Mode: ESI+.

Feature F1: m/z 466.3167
76.0397;0.211 107.0847;0.101[C8H11+] 119.0858;0.134[C9H11+] 133.1013;0.149[C10H13+] 147.1170;0.121[C11H15+] 157.1012;0.150[C12H13+] 158.0817;0.271[C7H12NO3+ (*C(C)CCC(=O)NCC(=O)O)] 159.1170;0.118[C12H15+] 185.1326;0.120[C14H17+] 199.1484;0.262[C15H19+] 209.1329;0.415[C16H17+] 211.1484;0.188[C16H19+] 213.1641;0.350[C16H21+] 223.1475;0.129[C17H19+] 225.1636;0.120[C17H21+] 227.1428;0.426[C16H19O+] 227.1806;0.202[C17H23+] 229.1575;0.106[C16H21O+] 239.1785;0.135[C18H23+] 241.1579;0.125[C17H21O+] 241.1944;0.177[C18H25+] 295.2397;0.134 319.2418;0.533[C24H31+] 320.2463;0.187 337.2528;0.935[C24H33O+] 338.2566;0.280 412.2837;1.000[C26H38NO3+ (3 H2O lost)] 413.2871;0.298
-> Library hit: glycocholic acid; C26H43NO6; [M+H]+; CC(CCC(=O)NCC(=O)O)C1CCC2C3C(O)CC4CC(O)CCC4(C)C3CC(O)C12C. Observed at 4.2 min.

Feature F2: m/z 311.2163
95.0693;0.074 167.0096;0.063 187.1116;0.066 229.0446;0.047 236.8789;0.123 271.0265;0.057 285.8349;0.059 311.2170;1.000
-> Unassigned. Observed at 5.2 min.

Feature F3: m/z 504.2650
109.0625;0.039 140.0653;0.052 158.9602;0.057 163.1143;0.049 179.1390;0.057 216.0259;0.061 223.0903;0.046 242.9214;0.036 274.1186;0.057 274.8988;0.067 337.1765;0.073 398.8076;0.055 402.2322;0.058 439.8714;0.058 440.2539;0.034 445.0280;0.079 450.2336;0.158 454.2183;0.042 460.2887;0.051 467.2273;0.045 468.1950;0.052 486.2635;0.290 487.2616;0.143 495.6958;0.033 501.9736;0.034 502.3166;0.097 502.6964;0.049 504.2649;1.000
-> Unknown. Observed at 4.3 min.

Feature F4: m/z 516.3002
81.0708;0.096[C6H9+] 95.0868;0.101 109.0997;0.141 126.0222;0.638[C2H8NO3S+] 147.1202;0.147[C8H19S+] 157.1028;0.139 161.1346;0.099 171.0780;0.109 173.1335;0.106 183.1154;0.114 208.0618;0.228 209.1285;0.268 211.1515;0.178[C13H23S+] 213.1646;0.256[C16H21+] 227.1770;0.223 239.1847;0.103 248.0958;0.099 251.1101;0.117 278.2004;0.119 319.2437;0.183 320.2540;0.103 337.2517;0.545[C24H33O+] 338.2539;0.330[C16H36NO6+] 352.1575;0.133 406.6759;0.109 462.2686;1.000[C26H40NO4S+ (3 H2O lost)] 463.2784;0.247 480.2781;0.144[C26H42NO5S+ (2 H2O lost)]
-> [M+H]+ of C26H45NO7S. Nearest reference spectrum Taurocholic acid, CC(CCC(=O)NCCS(=O)(=O)O)C1CCC2C3C(O)CC4CC(O)CCC4(C)C3CC(O)C12C; the fit is partial, so an isomer is as likely. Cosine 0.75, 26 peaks. Observed at 4.0 min.

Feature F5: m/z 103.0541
75.0243;0.055 76.0376;0.074 77.0384;1.000[C6H5+ (C2H2 lost)] 78.0419;0.102 89.0036;0.050 95.0471;0.566 101.0413;0.059 103.0538;0.582[C8H7+ (precursor)]
-> The ion is C8H7+. Observed at 1.1 min.

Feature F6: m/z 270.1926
80.0538;0.044 84.0804;0.248[C5H10N+] 86.0979;0.224 98.0604;0.360[C5H8NO+] 98.0956;0.065[C6H12N+] 110.0713;0.042[C5H8N3+] 115.0914;0.057 116.0707;0.063[C5H10NO2+] 123.1145;0.043 127.0872;0.066[C6H11N2O+] 138.1267;0.165[C9H16N+] 141.1021;0.162[C7H13N2O+] 142.1058;0.056 151.0709;0.043 165.1387;0.062[C10H17N2+] 166.1245;0.201 183.1476;0.703 184.0819;0.045[C6H10N5O2+ (C6H14 lost)] 184.1530;0.060 191.1208;0.054 193.1334;0.056[C11H17N2O+ (CH7N3O lost)] 196.0739;0.044 201.9754;0.048 211.1451;1.000[C11H19N2O2+ (CH5N3 lost)] 212.1434;0.075 242.1030;0.042 253.1683;0.049 270.1927;0.220[C12H24N5O2+ (precursor)]
-> C12H24N5O2+; most likely C12H23N5O2 as [M+H]+. No structure assigned. Likely class: Carboxylic acids and derivatives. Observed at 1.7 min.
Candidates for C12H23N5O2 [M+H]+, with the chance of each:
cyclo(L-Leu-Arg), CC(C)CC1NC(=O)C(CCCNC(=N)N)NC1=O: 49%
CCC(C)C1NC(=O)C(CCCNC(=N)N)NC1=O (in silico): 8%
other: 43%

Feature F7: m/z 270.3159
85.1015;0.017[C6H13+] 102.1282;0.057[C6H16N+] 184.2068;0.028[C12H26N+ (C6H14 lost)] 185.2089;0.006 186.2217;0.295[C12H28N+ (C6H12 lost)] 187.2236;0.018 188.2256;0.007 270.3157;1.000[C18H40N+ (precursor)]
-> The ion is C18H40N+. Observed at 5.4 min.

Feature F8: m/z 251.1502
81.0427;0.025 82.0527;0.119 83.0615;0.069 84.0808;0.047[C5H10N+] 86.0968;0.115[C5H12N+] 93.0450;0.031 95.0613;0.039 98.0602;0.069[C5H8NO+] 110.0714;0.959[C5H8N3+] 111.0736;0.077 112.0871;0.026 125.0718;0.142[C6H9N2O+] 129.1000;0.027 138.0632;0.039 140.0853;0.027 148.0740;0.029 155.0824;0.040[C7H11N2O2+ (C5H8N2 lost)] 166.0614;0.118[C7H8N3O2+ (C5H11N lost)] 167.1181;0.200[C9H15N2O+ (C3H4N2O lost)] 178.1342;0.245[C10H16N3+ (C2H3NO2 lost)] 193.0968;0.024 194.1278;0.041[C10H16N3O+ (C2H3NO lost)] 195.1124;1.000[C10H15N2O2+ (C2H4N2 lost)] 196.1133;0.025 208.0966;0.026 223.1550;0.125[C11H19N4O+ (CO lost)] 234.1259;0.025 251.1507;0.298[C12H19N4O2+ (precursor)]
-> The ion is C12H19N4O2+. Observed at 1.0 min.

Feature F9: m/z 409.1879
86.0599;0.031 102.0520;0.036 118.0666;0.060 129.1024;0.039 132.0795;0.025 136.0752;0.035 144.0837;0.060 145.0574;0.022 146.0607;0.303[C9H8NO+] 147.0651;0.031 153.1013;0.026 159.0940;0.098 166.1304;0.021 169.1133;0.020 170.0593;0.048[C11H8NO+] 188.0708;1.000[C11H10NO2+] 189.0732;0.071 197.0940;0.025 205.0961;0.146[C11H13N2O2+] 226.1190;0.020 250.1049;0.023 254.1577;0.020 263.0923;0.024 294.0919;0.023 301.1246;0.020 347.0664;0.024 365.2098;0.024 365.2412;0.021
-> The ion is C22H25N4O4+. Observed at 2.1 min.
Candidates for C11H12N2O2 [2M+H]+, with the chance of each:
Tryptophan, NC(Cc1c[nH]c2ccccc12)C(=O)O: 30%
other: 70%

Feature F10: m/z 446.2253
84.0822;0.062 86.0598;0.996[C4H8NO+] 86.0972;0.153[C5H12N+] 106.0496;0.188[C3H8NO3+] 120.0643;0.067 124.0354;0.061 143.0795;0.267 143.1197;0.161 145.0591;0.117 157.1358;0.106 163.0712;0.086[C5H11N2O4+] 170.0397;0.104 170.0841;0.061 171.0758;0.507[C7H11N2O3+] 173.0578;0.087 179.1599;0.062 186.1125;0.078[C9H16NO3+] 189.0835;0.150 195.0843;0.086 203.0818;0.075[C11H11N2O2+] 214.1366;0.066 241.0836;0.094 246.1131;0.075 252.1002;0.070 258.1100;0.197 266.1875;0.073 276.1182;1.000[C10H18N3O6+] 351.0044;0.092
-> C18H32N5O8+; most likely C18H31N5O8 as [M+H]+. No structure assigned. Observed at 1.7 min.
Candidates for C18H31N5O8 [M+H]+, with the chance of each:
CC(C)CC(NC(=O)CN)C(=O)N1CC(O)CC1C(=O)NCC(=O)NC(CO)C(=O)O (in silico): 7%
CCC(C)C(NC(=O)CN)C(=O)N1CC(O)CC1C(=O)NCC(=O)NC(CO)C(=O)O (in silico): 4%
other: 89%

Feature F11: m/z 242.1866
79.0564;0.069 84.0803;0.810[C5H10N+] 85.0401;0.411[C3H5N2O+] 86.0960;0.475[C5H12N+] 96.0500;0.069 96.0810;0.255[C6H10N+] 97.0751;0.058[C5H9N2+] 104.0696;0.093[C4H10NO2+] 112.0756;0.405[C6H10NO+] 113.0349;0.156[C4H5N2O2+] 113.0689;0.056 113.1094;0.406 114.0401;0.078 124.0763;0.115[C7H10NO+] 134.0927;0.066[C4H12N3O2+] 141.1021;0.956[C7H13N2O+] 142.1057;0.109 152.1436;0.499[C10H18N+ (C2H6N2O2 lost)] 153.1030;0.112[C8H13N2O+ (C4H11NO lost)] 168.0902;0.062 169.0988;0.063 170.1064;0.124 180.1325;0.136 197.1645;0.485[C11H21N2O+ (CH3NO lost)] 198.1238;0.312[C9H16N3O2+ (C3H8 lost)] 198.1707;0.058 225.1599;1.000[C12H21N2O2+ (NH3 lost)] 242.1845;0.128[C12H24N3O2+ (precursor)]
-> C12H24N3O2+; most likely C12H23N3O2 as [M+H]+. No structure assigned. Likely class: Carboxylic acids and derivatives. Observed at 1.4 min.
Candidates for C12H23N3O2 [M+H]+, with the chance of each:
3-(4-aminobutyl)-6-(2-methylpropyl)piperazine-2,5-dione, CC(C)CC1NC(=O)C(CCCCN)NC1=O: 27%
3-(4-aminobutyl)-6-[(2S)-butan-2-yl]piperazine-2,5-dione, CCC(C)C1NC(=O)C(CCCCN)NC1=O (in silico): 8%
other: 65%

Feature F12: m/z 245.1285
84.0318;0.036 94.0675;0.025 98.0593;0.168[C5H8NO+] 100.0449;0.029 101.0484;0.038 102.0324;0.033 103.0541;0.069[C8H7+] 105.0718;0.053 112.0271;0.032 120.0810;0.656[C8H10N+] 121.0775;0.026 125.0713;0.087[C6H9N2O+] 125.9957;0.025 126.0786;0.040 131.0491;0.042[C9H7O+] 148.0749;0.082[C9H10NO+ (C5H7NO lost)] 152.0724;0.041 154.0733;1.000[C7H10N2O2+•] 155.0779;0.071 160.1111;0.025 172.1129;0.204[C12H14N+ (C2H3NO2 lost)] 181.0933;0.028 195.0321;0.089 216.0298;0.028 217.1319;0.127 220.0591;0.031 228.0968;0.034 245.1255;0.054[C14H17N2O2+ (precursor)]
-> The ion is C14H17N2O2+. Likely class: Carboxylic acids and derivatives. Observed at 2.7 min.

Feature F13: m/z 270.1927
84.0813;0.023 85.0398;0.041[C3H5N2O+] 86.0962;0.043[C5H12N+] 98.0599;0.407[C5H8NO+] 99.0646;0.027 110.0591;0.027 113.1081;0.080[C6H13N2+] 138.1270;0.101[C9H16N+] 141.1023;0.080[C7H13N2O+] 166.1233;0.117[C10H16NO+] 182.1660;0.025 183.1494;0.566[C10H19N2O+ (C2H5N3O lost)] 184.1530;0.035 210.1609;0.025 211.1440;1.000[C11H19N2O2+ (CH5N3 lost)] 212.1474;0.128 213.1528;0.034 253.1662;0.062[C12H21N4O2+ (NH3 lost)] 270.1919;0.212[C12H24N5O2+ (precursor)]
-> C12H24N5O2+; most likely C12H23N5O2 as [M+H]+. No structure assigned. Observed at 1.8 min.
Candidates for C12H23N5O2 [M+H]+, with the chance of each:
cyclo(L-Leu-Arg), CC(C)CC1NC(=O)C(CCCNC(=N)N)NC1=O: 44%
CCC(C)C1NC(=O)C(CCCNC(=N)N)NC1=O (in silico): 7%
other: 49%

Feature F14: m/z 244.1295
84.0808;0.493[C5H10N+] 85.0758;0.148[C4H9N2+] 86.0961;0.478[C5H12N+] 95.0599;0.157[C5H7N2+] 98.0615;0.138 104.0698;0.351[C4H10NO2+] 110.0701;0.184 113.0703;0.161[C5H9N2O+] 114.0445;0.103 115.0608;0.103 116.0527;0.133 130.0517;0.136[C8H6N2+•] 132.1020;0.098[C6H14NO2+] 135.0682;0.094 139.0517;0.116 141.1028;0.096[C7H13N2O+] 142.0261;0.113[C6H6O4+•] 142.0697;0.111 159.0757;0.131[C6H11N2O3+ (C4H7NO lost)] 171.1142;0.105 182.1144;0.162 198.1248;1.000[C9H16N3O2+ (CH2O2 lost)] 199.1231;0.138 201.1353;0.102 223.1189;0.100 225.0943;0.100 226.1208;0.288 244.1288;0.919[C10H18N3O4+ (precursor)]
-> Best ion formula, uncertain: C10H18N3O4+. Likely class: Carboxylic acids and derivatives. Observed at 1.2 min.

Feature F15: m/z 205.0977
91.0529;0.045 115.0539;0.048[C9H7+ (C2H6N2O2 lost)] 117.0692;0.061[C9H9+ (C2H4N2O2 lost)] 118.0648;0.634[C8H8N+ (*c1c[nH]c2ccccc12)] 119.0706;0.062 128.0512;0.027 130.0643;0.115[C9H8N+ indolylmethyl (quinolinium)] 132.0806;0.192[C9H10N+ (*Cc1c[nH]c2ccccc12)] 133.0830;0.027 142.0654;0.089[C10H8N+ (CH5NO2 lost)] 143.0727;0.201[C10H9N+•] 144.0811;0.206[C10H10N+ (CH3NO2 lost)] 145.0809;0.037 146.0601;1.000[C9H8NO+ (C2H5NO lost)] 147.0629;0.041 155.0586;0.027 159.0898;0.128 170.0598;0.178[C11H8NO+ (H2O + NH3 lost)] 188.0692;0.159 189.0769;0.028
-> [M+H]+ of Tryptophan (C11H12N2O2); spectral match. NC(Cc1c[nH]c2ccccc12)C(=O)O. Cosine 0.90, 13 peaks. Observed at 2.0 min.

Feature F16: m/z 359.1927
84.0438;0.038 86.0599;0.524[C4H8NO+] 86.0970;0.232[C5H12N+] 127.0843;0.020 129.1038;0.034 130.0516;0.026 131.0528;0.026 143.1177;0.327[C7H15N2O+] 147.0761;0.032 171.0767;0.041[C7H11N2O3+] 183.1164;0.026 183.1475;0.033 189.0865;1.000[C7H13N2O4+] 190.0888;0.071 244.1293;0.035
-> C15H27N4O6+; most likely C15H26N4O6 as [M+H]+. No structure assigned. Observed at 1.4 min.
Candidates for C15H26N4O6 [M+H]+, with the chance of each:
CC(C)CC(NC(=O)CN)C(=O)N1CC(O)CC1C(=O)NCC(=O)O (in silico): 10%
CCC(C)C(NC(=O)CN)C(=O)N1CC(O)CC1C(=O)NCC(=O)O (in silico): 4%
other: 86%

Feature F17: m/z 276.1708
84.0452;0.156[C4H6NO+] 84.0802;0.499[C5H10N+] 85.0388;0.075[C3H5N2O+] 85.0651;0.094[C5H9O+] 91.0542;1.000[C7H7+] 92.0554;0.098 107.0491;0.081[C7H7O+] 110.0708;0.098[C5H8N3+] 112.0736;0.057 113.0388;0.162[C9H5+] 117.0664;0.076[C4H9N2O2+] 120.0807;0.847[C8H10N+] 121.0863;0.113 129.1022;0.118[C6H13N2O+] 130.0665;0.095 141.1105;0.050 147.0940;0.148 168.0907;0.070 175.0866;0.684[C10H11N2O+] 176.0905;0.079 177.0987;0.053 186.1276;0.246[C13H16N+ (C2H6N2O2 lost)] 203.0804;0.204[C11H11N2O2+ (C4H11N lost)] 214.1193;0.081 231.1504;0.413[C14H19N2O+ (CH3NO lost)] 259.1445;0.805[C15H19N2O2+ (NH3 lost)] 260.1457;0.126 276.1693;0.084[C15H22N3O2+ (precursor)]
-> The ion is C15H22N3O2+. Observed at 1.6 min.
Candidates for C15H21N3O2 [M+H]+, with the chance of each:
3-(4-aminobutyl)-6-benzylpiperazine-2,5-dione, NCCCCC1NC(=O)C(Cc2ccccc2)NC1=O: 41%
other: 59%

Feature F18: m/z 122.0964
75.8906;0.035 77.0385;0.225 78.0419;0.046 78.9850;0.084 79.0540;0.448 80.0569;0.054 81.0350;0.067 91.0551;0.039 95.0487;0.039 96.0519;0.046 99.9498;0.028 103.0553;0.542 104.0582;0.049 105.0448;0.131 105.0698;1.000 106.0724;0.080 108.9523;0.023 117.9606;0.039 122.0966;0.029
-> No confident match or formula. Observed at 1.4 min.

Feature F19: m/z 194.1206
84.0819;0.063 84.9597;0.098 107.0494;0.530[C7H7O+ (C4H9NO lost)] 117.0340;0.061[C8H5O+ (C3H11NO lost)] 134.9740;0.083 135.0447;1.000[C8H7O2+ (C3H9N lost)] 154.9305;0.053 165.0424;0.072 174.0283;0.061 194.1170;0.276[C11H16NO2+ (precursor)]
-> The ion is C11H16NO2+. Observed at 5.2 min.

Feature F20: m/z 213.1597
81.0690;0.060[C6H9+] 82.0644;0.044[C5H8N+] 84.0823;0.177 84.9580;0.102 85.0430;0.065 86.0956;0.403[C5H12N+] 97.0646;0.045[C6H9O+] 98.0590;0.133 100.0755;0.116[C5H10NO+] 107.9311;0.060 109.0267;0.050 114.0532;0.052 114.0898;0.170 122.0966;0.052[C8H12N+ (C3H9NO2 lost)] 123.1185;0.055 124.0746;0.106 127.0829;0.045 131.9289;0.047 140.1437;1.000[C9H18N+ (C2H3NO2 lost)] 141.1463;0.100 152.9494;0.054 154.0749;0.054 155.0803;0.066 157.0965;0.060[C7H13N2O2+ (C4H8 lost)] 167.0592;0.098 168.1384;0.179[C10H18NO+ (CH3NO lost)] 185.1648;0.197[C10H21N2O+ (CO lost)] 195.1511;0.045
-> The ion is C11H21N2O2+. Observed at 2.9 min.

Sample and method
Species: Cutibacterium acnes
Instrument: maXis
Extract: methanol
Time: 72 h anaerobic incubation
Method: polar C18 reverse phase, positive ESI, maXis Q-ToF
Strain: Propionibacterium acnes HL005PA2
Material: bacterial culture
Medium: fecal culture medium with bile salts
Project: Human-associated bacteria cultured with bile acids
